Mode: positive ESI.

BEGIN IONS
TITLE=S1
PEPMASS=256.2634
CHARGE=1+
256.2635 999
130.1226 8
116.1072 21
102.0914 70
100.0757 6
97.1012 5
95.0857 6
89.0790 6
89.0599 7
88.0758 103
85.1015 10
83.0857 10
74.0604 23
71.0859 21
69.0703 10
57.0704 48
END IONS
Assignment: Palmitamide, C16H33NO, [M+H]+, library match (level 2). SMILES CCCCCCCCCCCCCCCC(N)=O Lipid shorthand: FA 16:0 amide. Chain, branch and double-bond positions are not determined. Observed at 5.7 min.
Peak formulas, by exact mass: m/z 57.0704 C4H9+ loss of C12H25NO | m/z 69.0703 C5H9+ loss of C11H25NO | m/z 71.0859 C5H11+ loss of C11H23NO | m/z 74.0604 C3H8NO+ loss of C13H26 | m/z 83.0857 C6H11+ loss of C10H23NO | m/z 85.1015 C6H13+ loss of C10H21NO | m/z 88.0758 C4H10NO+ loss of C12H24 | m/z 95.0857 C7H11+ loss of C9H23NO | m/z 97.1012 C7H13+ loss of C9H21NO | m/z 100.0757 C5H10NO+ loss of C11H24 | m/z 102.0914 C5H12NO+ loss of C11H22 | m/z 116.1072 C6H14NO+ loss of C10H20 | m/z 130.1226 C7H16NO+ loss of C9H18 | m/z 256.2635 precursor

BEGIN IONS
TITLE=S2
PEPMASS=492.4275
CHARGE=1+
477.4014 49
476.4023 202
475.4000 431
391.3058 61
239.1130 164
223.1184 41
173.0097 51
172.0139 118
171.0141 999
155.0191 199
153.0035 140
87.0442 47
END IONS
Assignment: Unassigned. Observed at 5.8 min.

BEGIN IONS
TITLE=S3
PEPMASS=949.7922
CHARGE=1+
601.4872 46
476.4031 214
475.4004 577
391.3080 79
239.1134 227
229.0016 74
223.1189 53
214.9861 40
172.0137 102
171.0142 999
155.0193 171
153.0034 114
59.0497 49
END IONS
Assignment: Unassigned. Observed at 6.6 min.

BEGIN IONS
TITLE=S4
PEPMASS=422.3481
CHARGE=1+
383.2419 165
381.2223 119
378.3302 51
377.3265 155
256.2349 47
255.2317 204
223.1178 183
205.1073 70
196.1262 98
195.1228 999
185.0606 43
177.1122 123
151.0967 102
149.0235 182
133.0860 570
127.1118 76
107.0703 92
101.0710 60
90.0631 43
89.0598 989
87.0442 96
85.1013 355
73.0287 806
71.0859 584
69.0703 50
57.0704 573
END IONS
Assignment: Likely formula C22H44O6 ([M+NH4]+, ion C22H48NO6+). Class: Carboxylic acids and derivatives. Observed at 5.7 min.
Chance of each structure for C22H44O6 [M+NH4]+: CCCCCCCCCCCCCOCCOCCOCCOCCOC=O (in silico): 0.20 | something else: 0.80
Peak formulas, by exact mass: m/z 57.0704 C4H9+ | m/z 69.0703 C5H9+ | m/z 71.0859 C5H11+ | m/z 73.0287 C3H5O2+ | m/z 85.1013 C6H13+ | m/z 87.0442 C4H7O2+ | m/z 107.0703 C4H11O3+ | m/z 127.1118 C8H15O+ | m/z 151.0967 C6H15O4+ | m/z 195.1228 C8H19O5+ | m/z 205.1073 C9H17O5+ | m/z 223.1178 C9H19O6+ loss of C13H29N | m/z 377.3265 C21H45O5+ loss of CH3NO

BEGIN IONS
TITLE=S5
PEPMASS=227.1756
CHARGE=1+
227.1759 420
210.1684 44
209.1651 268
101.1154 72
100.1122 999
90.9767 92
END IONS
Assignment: The ion is C12H23N2O2+. Observed at 6.3 min.
Peak formulas, by exact mass: m/z 100.1122 C6H14N+ loss of C6H9NO2 | m/z 209.1651 C12H21N2O+ loss of H2O | m/z 227.1759 precursor

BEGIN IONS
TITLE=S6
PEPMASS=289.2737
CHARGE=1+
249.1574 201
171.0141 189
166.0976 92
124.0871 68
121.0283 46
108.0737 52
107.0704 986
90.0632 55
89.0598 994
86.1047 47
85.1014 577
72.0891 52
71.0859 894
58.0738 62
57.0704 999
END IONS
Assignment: Likely formula C17H36O3 ([M+H]+, ion C17H37O3+). Class: Organooxygen compounds. Observed at 5.6 min.
Chance of each structure for C17H36O3 [M+H]+: 2-(2-tridecoxyethoxy)ethanol, CCCCCCCCCCCCCOCCOCCO: 0.27 | something else: 0.73
Peak formulas, by exact mass: m/z 57.0704 C4H9+ | m/z 71.0859 C5H11+ | m/z 85.1014 C6H13+ | m/z 107.0704 C4H11O3+ loss of C13H26

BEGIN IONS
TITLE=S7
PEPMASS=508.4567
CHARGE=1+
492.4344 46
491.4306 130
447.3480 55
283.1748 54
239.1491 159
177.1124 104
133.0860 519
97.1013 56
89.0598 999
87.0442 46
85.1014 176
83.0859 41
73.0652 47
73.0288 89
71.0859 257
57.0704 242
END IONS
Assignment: Likely formula C28H58O6 ([M+NH4]+, ion C28H62NO6+). Class: Organooxygen compounds. Observed at 6.2 min.
Chance of each structure for C28H58O6 [M+NH4]+: 2-[2-[2-[2-(2-octadecoxyethoxy)ethoxy]ethoxy]ethoxy]ethanol, CCCCCCCCCCCCCCCCCCOCCOCCOCCOCCOCCO: 0.49 | something else: 0.51
Peak formulas, by exact mass: m/z 57.0704 C4H9+ | m/z 71.0859 C5H11+ | m/z 73.0288 C3H5O2+ | m/z 73.0652 C4H9O+ | m/z 83.0859 C6H11+ | m/z 85.1014 C6H13+ | m/z 87.0442 C4H7O2+ | m/z 97.1013 C7H13+ | m/z 239.1491 C10H23O6+ | m/z 491.4306 C28H59O6+ loss of NH3

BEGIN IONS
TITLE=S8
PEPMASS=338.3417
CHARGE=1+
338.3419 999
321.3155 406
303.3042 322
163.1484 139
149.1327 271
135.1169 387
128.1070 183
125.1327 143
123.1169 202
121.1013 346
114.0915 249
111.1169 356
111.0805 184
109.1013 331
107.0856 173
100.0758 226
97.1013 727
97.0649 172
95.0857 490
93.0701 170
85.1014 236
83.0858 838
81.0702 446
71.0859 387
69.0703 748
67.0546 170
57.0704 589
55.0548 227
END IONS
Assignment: C22H43NO, seen as [M+H]+: FA 22:1 amide. Class: fatty acid amide. Observed at 6.1 min.
Peak formulas, by exact mass: m/z 55.0548 C4H7+ | m/z 57.0704 C4H9+ | m/z 67.0546 C5H7+ | m/z 69.0703 C5H9+ | m/z 71.0859 C5H11+ | m/z 81.0702 C6H9+ | m/z 83.0858 C6H11+ | m/z 85.1014 C6H13+ | m/z 93.0701 C7H9+ | m/z 95.0857 C7H11+ | m/z 97.0649 C6H9O+ | m/z 97.1013 C7H13+ | m/z 100.0758 C5H10NO+ | m/z 107.0856 C8H11+ | m/z 109.1013 C8H13+ | m/z 111.0805 C7H11O+ | m/z 111.1169 C8H15+ | m/z 114.0915 C6H12NO+ | m/z 121.1013 C9H13+ | m/z 123.1169 C9H15+ | m/z 125.1327 C9H17+ | m/z 128.1070 C7H14NO+ | m/z 135.1169 C10H15+ | m/z 149.1327 C11H17+ loss of C11H27NO | m/z 163.1484 C12H19+ loss of C10H25NO | m/z 303.3042 C22H39+ loss of H2O + NH3 | m/z 321.3155 C22H41O+ loss of NH3 | m/z 338.3419 precursor

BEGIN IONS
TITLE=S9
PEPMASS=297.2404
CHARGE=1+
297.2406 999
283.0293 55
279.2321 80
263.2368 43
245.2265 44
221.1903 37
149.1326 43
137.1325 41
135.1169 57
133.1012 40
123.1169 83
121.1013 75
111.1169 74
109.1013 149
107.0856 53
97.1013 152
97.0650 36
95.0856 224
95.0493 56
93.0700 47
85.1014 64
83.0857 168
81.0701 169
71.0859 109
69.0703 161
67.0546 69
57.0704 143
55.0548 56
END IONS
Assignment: The ion is C18H33O3+. Observed at 5.5 min.
Peak formulas, by exact mass: m/z 55.0548 C4H7+ | m/z 57.0704 C4H9+ | m/z 67.0546 C5H7+ | m/z 69.0703 C5H9+ | m/z 71.0859 C5H11+ | m/z 81.0701 C6H9+ | m/z 83.0857 C6H11+ | m/z 85.1014 C6H13+ | m/z 93.0700 C7H9+ | m/z 95.0493 C6H7O+ | m/z 95.0856 C7H11+ | m/z 97.0650 C6H9O+ | m/z 97.1013 C7H13+ | m/z 107.0856 C8H11+ loss of C10H22O3 | m/z 109.1013 C8H13+ loss of C10H20O3 | m/z 111.1169 C8H15+ loss of C10H18O3 | m/z 121.1013 C9H13+ loss of C9H20O3 | m/z 123.1169 C9H15+ loss of C9H18O3 | m/z 133.1012 C10H13+ loss of C8H20O3 | m/z 135.1169 C10H15+ loss of C8H18O3 | m/z 137.1325 C10H17+ loss of C8H16O3 | m/z 149.1326 C11H17+ loss of C7H16O3 | m/z 221.1903 C15H25O+ loss of C3H8O2 | m/z 279.2321 C18H31O2+ loss of H2O | m/z 297.2406 precursor

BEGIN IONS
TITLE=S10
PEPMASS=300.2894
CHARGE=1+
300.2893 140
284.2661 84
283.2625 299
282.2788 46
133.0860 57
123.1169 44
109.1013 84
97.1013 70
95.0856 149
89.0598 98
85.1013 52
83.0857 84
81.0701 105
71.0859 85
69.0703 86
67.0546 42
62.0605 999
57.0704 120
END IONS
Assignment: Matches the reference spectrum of Palmitoylethanolamide. Formula C18H37NO2, ion [M+H]+, structure CCCCCCCCCCCCCCCC(=O)NCCO. Shorthand NAE 16:0. Chain isomers are possible. Belongs to Carboximidic acids and derivatives. Observed at 5.6 min.
Peak formulas, by exact mass: m/z 57.0704 C4H9+ | m/z 62.0605 C2H8NO+ | m/z 69.0703 C5H9+ | m/z 71.0859 C5H11+ | m/z 81.0701 C6H9+ | m/z 83.0857 C6H11+ | m/z 85.1013 C6H13+ | m/z 95.0856 C7H11+ | m/z 97.1013 C7H13+ | m/z 109.1013 C8H13+ loss of C10H25NO2 | m/z 123.1169 C9H15+ loss of C9H23NO2 | m/z 282.2788 C18H36NO+ loss of H2O | m/z 283.2625 C18H35O2+ loss of NH3 | m/z 300.2893 precursor

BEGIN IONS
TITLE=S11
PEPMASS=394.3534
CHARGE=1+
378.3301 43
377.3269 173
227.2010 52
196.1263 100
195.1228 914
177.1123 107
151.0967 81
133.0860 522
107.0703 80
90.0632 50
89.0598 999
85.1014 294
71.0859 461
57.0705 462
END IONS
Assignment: Likely formula C21H44O5 ([M+NH4]+, ion C21H48NO5+). Class: Organooxygen compounds. Observed at 5.5 min.
Chance of each structure for C21H44O5 [M+NH4]+: 2-[2-[2-(2-tridecoxyethoxy)ethoxy]ethoxy]ethanol, CCCCCCCCCCCCCOCCOCCOCCOCCO: 0.30 | 2-[2-[2-[2-(11-methyldodecoxy)ethoxy]ethoxy]ethoxy]ethanol, CC(C)CCCCCCCCCCOCCOCCOCCOCCO: 0.05 | something else: 0.65
Peak formulas, by exact mass: m/z 57.0705 C4H9+ | m/z 71.0859 C5H11+ | m/z 85.1014 C6H13+ | m/z 107.0703 C4H11O3+ | m/z 151.0967 C6H15O4+ | m/z 195.1228 C8H19O5+ loss of C13H29N | m/z 377.3269 C21H45O5+ loss of NH3

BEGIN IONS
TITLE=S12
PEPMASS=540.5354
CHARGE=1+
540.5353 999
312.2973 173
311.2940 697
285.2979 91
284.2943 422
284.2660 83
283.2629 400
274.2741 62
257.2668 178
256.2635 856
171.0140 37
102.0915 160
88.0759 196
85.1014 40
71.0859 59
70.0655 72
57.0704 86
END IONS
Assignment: The ion is C34H70NO3+. Observed at 6.1 min.
Peak formulas, by exact mass: m/z 57.0704 C4H9+ | m/z 70.0655 C4H8N+ | m/z 71.0859 C5H11+ | m/z 85.1014 C6H13+ | m/z 88.0759 C4H10NO+ | m/z 102.0915 C5H12NO+ | m/z 256.2635 C16H34NO+ | m/z 274.2741 C16H36NO2+ | m/z 283.2629 C18H35O2+ | m/z 284.2943 C18H38NO+ | m/z 311.2940 C20H39O2+ | m/z 540.5353 precursor

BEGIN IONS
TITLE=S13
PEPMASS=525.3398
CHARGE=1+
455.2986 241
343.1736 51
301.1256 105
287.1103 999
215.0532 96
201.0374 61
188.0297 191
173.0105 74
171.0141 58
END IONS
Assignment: Unknown. Observed at 5.8 min.

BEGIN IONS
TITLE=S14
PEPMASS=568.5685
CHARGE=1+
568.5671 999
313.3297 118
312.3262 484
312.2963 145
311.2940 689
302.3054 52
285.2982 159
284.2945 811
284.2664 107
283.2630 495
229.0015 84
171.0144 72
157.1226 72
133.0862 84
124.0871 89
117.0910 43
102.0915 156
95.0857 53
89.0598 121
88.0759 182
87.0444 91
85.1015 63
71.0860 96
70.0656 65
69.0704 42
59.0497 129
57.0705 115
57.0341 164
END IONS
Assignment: The ion is C36H74NO3+. Observed at 6.6 min.
Peak formulas, by exact mass: m/z 57.0341 C3H5O+ | m/z 57.0705 C4H9+ | m/z 59.0497 C3H7O+ | m/z 69.0704 C5H9+ | m/z 71.0860 C5H11+ | m/z 85.1015 C6H13+ | m/z 87.0444 C4H7O2+ | m/z 95.0857 C7H11+ | m/z 117.0910 C6H13O2+ | m/z 157.1226 C9H17O2+ | m/z 283.2630 C18H35O2+ | m/z 284.2945 C18H38NO+ | m/z 302.3054 C18H40NO2+ | m/z 311.2940 C20H39O2+ | m/z 312.3262 C20H42NO+ | m/z 568.5671 precursor

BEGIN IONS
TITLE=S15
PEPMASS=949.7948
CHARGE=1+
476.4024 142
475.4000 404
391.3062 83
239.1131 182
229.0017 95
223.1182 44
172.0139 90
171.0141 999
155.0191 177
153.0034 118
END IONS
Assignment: Unknown. Observed at 5.9 min.

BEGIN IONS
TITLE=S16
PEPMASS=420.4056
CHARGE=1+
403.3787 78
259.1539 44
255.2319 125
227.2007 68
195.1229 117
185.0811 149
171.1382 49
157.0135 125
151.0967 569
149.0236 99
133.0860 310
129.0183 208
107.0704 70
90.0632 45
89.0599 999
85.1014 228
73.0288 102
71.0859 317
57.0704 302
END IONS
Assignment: Likely formula C24H50O4 ([M+NH4]+, ion C24H54NO4+). Observed at 6.2 min.
Chance of each structure for C24H50O4 [M+NH4]+: 2-[2-(2-octadecoxyethoxy)ethoxy]ethanol, CCCCCCCCCCCCCCCCCCOCCOCCOCCO: 0.46 | CC(C)CCCCCCCCCCCCCCCOCCOCCOCCO (in silico): 0.06 | something else: 0.48
Peak formulas, by exact mass: m/z 57.0704 C4H9+ | m/z 71.0859 C5H11+ | m/z 73.0288 C3H5O2+ | m/z 85.1014 C6H13+ | m/z 107.0704 C4H11O3+ | m/z 151.0967 C6H15O4+ | m/z 171.1382 C10H19O2+ | m/z 227.2007 C14H27O2+ loss of C10H27NO2 | m/z 403.3787 C24H51O4+ loss of NH3

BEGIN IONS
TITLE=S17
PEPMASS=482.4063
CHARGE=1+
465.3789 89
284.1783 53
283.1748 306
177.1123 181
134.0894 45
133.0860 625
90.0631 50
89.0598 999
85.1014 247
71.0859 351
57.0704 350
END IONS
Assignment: Likely formula C25H52O7 ([M+NH4]+, ion C25H56NO7+). Class: Organooxygen compounds. Observed at 5.5 min.
Chance of each structure for C25H52O7 [M+NH4]+: CCCCCCCCCCCCCOCCOCCOCCOCCOCCOCCO: 0.30 | CC(C)CCCCCCCCCCOCCOCCOCCOCCOCCOCCO: 0.11 | something else: 0.59
Peak formulas, by exact mass: m/z 57.0704 C4H9+ | m/z 71.0859 C5H11+ | m/z 85.1014 C6H13+ | m/z 283.1748 C12H27O7+ loss of C13H29N | m/z 465.3789 C25H53O7+ loss of NH3

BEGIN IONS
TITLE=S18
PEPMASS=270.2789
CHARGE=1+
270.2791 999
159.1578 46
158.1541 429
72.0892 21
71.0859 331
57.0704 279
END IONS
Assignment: Likely formula C17H35NO ([M+H]+, ion C17H36NO+). Observed at 5.7 min.
Chance of each structure for C17H35NO [M+H]+: N,N-bis(2-ethylhexyl)formamide, CCCCC(CC)CN(C=O)CC(CC)CCCC: 0.28 | N,N-dioctylformamide, CCCCCCCCN(C=O)CCCCCCCC: 0.06 | N-octylnonanamide, CCCCCCCCNC(=O)CCCCCCCC: 0.04 | something else: 0.62
Peak formulas, by exact mass: m/z 57.0704 C4H9+ | m/z 71.0859 C5H11+ loss of C12H25NO | m/z 158.1541 C9H20NO+ loss of C8H16 | m/z 270.2791 precursor

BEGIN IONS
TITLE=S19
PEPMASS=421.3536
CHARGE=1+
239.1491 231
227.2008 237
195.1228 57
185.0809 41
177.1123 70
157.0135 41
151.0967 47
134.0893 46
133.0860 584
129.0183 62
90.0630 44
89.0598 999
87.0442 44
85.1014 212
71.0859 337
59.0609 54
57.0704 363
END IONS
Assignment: Likely formula C23H48O6 ([M+H]+, ion C23H49O6+). Class: Organooxygen compounds. Observed at 5.6 min.
Chance of each structure for C23H48O6 [M+H]+: 2-[2-[2-[2-(2-tridecoxyethoxy)ethoxy]ethoxy]ethoxy]ethanol, CCCCCCCCCCCCCOCCOCCOCCOCCOCCO: 0.48 | something else: 0.52
Peak formulas, by exact mass: m/z 57.0704 C4H9+ | m/z 71.0859 C5H11+ | m/z 85.1014 C6H13+ | m/z 87.0442 C4H7O2+ | m/z 151.0967 C6H15O4+ | m/z 195.1228 C8H19O5+ | m/z 227.2008 C14H27O2+ loss of C9H22O4 | m/z 239.1491 C10H23O6+ loss of C13H26

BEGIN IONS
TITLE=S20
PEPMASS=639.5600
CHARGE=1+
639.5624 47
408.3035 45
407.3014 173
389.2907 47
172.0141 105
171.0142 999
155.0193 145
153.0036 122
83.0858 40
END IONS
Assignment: Unknown. Observed at 6.4 min.

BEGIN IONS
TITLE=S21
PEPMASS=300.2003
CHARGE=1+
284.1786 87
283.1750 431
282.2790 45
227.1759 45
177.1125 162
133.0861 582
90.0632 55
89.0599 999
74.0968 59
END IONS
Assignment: [M+NH4]+ of C12H26O7: Hexaethylene glycol, OCCOCCOCCOCCOCCOCCO, or an isomer much like it. Class: Organooxygen compounds. Observed at 6.5 min.
Chance of each structure for C12H26O7 [M+NH4]+: Hexaethylene glycol, OCCOCCOCCOCCOCCOCCO: 0.46 | something else: 0.54
Peak formulas, by exact mass: m/z 89.0599 C4H9O2+ | m/z 133.0861 C6H13O3+ loss of C6H17NO4 | m/z 283.1750 C12H27O7+ loss of NH3

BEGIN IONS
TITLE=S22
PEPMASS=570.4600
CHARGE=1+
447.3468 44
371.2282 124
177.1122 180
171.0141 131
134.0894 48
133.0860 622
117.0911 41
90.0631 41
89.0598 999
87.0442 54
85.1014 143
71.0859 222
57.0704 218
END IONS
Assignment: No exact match. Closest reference: Polidocanol, CCCCCCCCCCCCOCCOCCOCCOCCOCCOCCOCCOCCOCCO ([M+NH4]+ 600.4681), shifted by -30.0106 (-CH2O). (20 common, 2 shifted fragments) So [M+NH4]+ of C29H60O9. The scaffold is a hypothesis. Observed at 5.6 min.
Peak formulas, by exact mass: m/z 57.0704 C4H9+ | m/z 71.0859 C5H11+ | m/z 85.1014 C6H13+ | m/z 87.0442 C4H7O2+ | m/z 89.0598 C4H9O2+ | m/z 117.0911 C6H13O2+ | m/z 133.0860 C6H13O3+ | m/z 177.1122 C8H17O4+

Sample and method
MS platform: Q Exactive
Study design: Data set from a Q Exactive LC-MS/MS study of a cyclic peptide natural product, 94NPD2, which is similar to veraguamides. The runs include the sample, related fraction, blanks and a standard mix; no comparison between biological conditions is designed.
Preparation in this study: Thermo Vanquish UHPLC coupled to Q Exactive, data-dependent acquisition, positive ionisation mode.
Method: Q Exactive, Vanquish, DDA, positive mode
Title: cyclic peptide 94NPD2 - positive mode
MassIVE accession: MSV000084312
